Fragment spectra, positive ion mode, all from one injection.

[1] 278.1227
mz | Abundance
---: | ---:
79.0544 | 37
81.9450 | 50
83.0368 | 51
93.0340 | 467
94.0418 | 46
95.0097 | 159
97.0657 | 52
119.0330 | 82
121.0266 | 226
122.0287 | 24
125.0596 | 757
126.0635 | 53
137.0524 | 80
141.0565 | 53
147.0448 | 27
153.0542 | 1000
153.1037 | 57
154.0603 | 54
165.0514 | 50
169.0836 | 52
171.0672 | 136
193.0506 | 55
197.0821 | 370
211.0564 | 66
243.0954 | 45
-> [M+NH4]+ of C11H16O7: COC(=O)C1=CC(O)C(O)C(OC(C)C(=O)O)C1. Likely class: Carboxylic acids and derivatives. tR 1.9 min.
Structure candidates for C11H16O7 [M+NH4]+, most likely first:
- COC(=O)C1=CC(O)C(O)C(OC(C)C(=O)O)C1 (1.00)
- other (0.00)
Peak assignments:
- m/z 197.0821 C10H13O4+
- m/z 193.0506 C10H9O4+
- m/z 171.0672 C8H11O4+ (*C1CC(C(=O)OC)=CC(O)C1O)
- m/z 153.0542 C8H9O3+
- m/z 125.0596 C7H9O2+
- m/z 121.0266 C7H5O2+
- m/z 119.0330 C4H7O4+
- m/z 97.0657 C6H9O+
- m/z 93.0340 C6H5O+

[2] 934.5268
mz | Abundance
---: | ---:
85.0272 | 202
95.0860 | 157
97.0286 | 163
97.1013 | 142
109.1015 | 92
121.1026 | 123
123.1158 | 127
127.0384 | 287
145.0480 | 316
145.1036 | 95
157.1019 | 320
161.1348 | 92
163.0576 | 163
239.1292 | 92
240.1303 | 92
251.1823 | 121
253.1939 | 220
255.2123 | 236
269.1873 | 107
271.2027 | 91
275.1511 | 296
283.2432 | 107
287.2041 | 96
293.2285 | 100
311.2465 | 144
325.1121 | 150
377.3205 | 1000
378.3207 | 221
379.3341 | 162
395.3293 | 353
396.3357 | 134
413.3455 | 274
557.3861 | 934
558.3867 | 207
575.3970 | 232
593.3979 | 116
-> Ion formula C46H80NO18+; adduct and structure open. Likely class: Steroids and steroid derivatives. tR 2.5 min.
Peak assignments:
- m/z 593.3979 C34H57O8+
- m/z 575.3970 C34H55O7+
- m/z 413.3455 C28H45O2+
- m/z 395.3293 C28H43O+
- m/z 379.3341 C28H43+
- m/z 378.3207 C20H44NO5+
- m/z 377.3205 C28H41+
- m/z 325.1121 C12H21O10+
- m/z 293.2285 C22H29+
- m/z 283.2432 C21H31+
- m/z 275.1511 C13H23O6+
- m/z 271.2027 C19H27O+
- m/z 269.1873 C19H25O+
- m/z 255.2123 C19H27+
- m/z 253.1939 C19H25+
- m/z 251.1823 C19H23+
- m/z 239.1292 C13H19O4+
- m/z 157.1019 C12H13+
- m/z 145.0480 C6H9O4+
- m/z 127.0384 C6H7O3+
- m/z 123.1158 C9H15+
- m/z 121.1026 C9H13+
- m/z 109.1015 C8H13+
- m/z 97.1013 C7H13+
- m/z 97.0286 C5H5O2+
- m/z 95.0860 C7H11+
- m/z 85.0272 C4H5O2+

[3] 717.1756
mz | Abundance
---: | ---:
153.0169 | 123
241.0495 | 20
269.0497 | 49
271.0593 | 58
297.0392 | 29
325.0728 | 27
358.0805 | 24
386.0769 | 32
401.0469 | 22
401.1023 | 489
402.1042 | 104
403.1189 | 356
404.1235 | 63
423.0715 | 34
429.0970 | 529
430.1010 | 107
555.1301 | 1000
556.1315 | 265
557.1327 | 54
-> C37H33O15+; most likely C37H32O15 as [M+H]+. No structure assigned. Likely class: Flavonoids. tR 2.9 min.
Peak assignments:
- m/z 555.1301 C31H23O10+
- m/z 429.0970 C25H17O7+
- m/z 401.1023 C24H17O6+
- m/z 271.0593 C15H11O5+
- m/z 269.0497 C8H13O10+
- m/z 153.0169 C7H5O4+

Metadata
Acquired on: Maxis II HD Bruker q-TOF
Preparation in this study: Pooled pure compounds per plate column, analysed by LC-ESI-MS/MS on a Maxis II HD Bruker q-TOF in positive mode with one LC method.
Run type: standard
Material: 2-(5,6-dihydroxy-3-methoxycarbonylcyclohex-3-en-1-yl)oxypropanoic acid
Title: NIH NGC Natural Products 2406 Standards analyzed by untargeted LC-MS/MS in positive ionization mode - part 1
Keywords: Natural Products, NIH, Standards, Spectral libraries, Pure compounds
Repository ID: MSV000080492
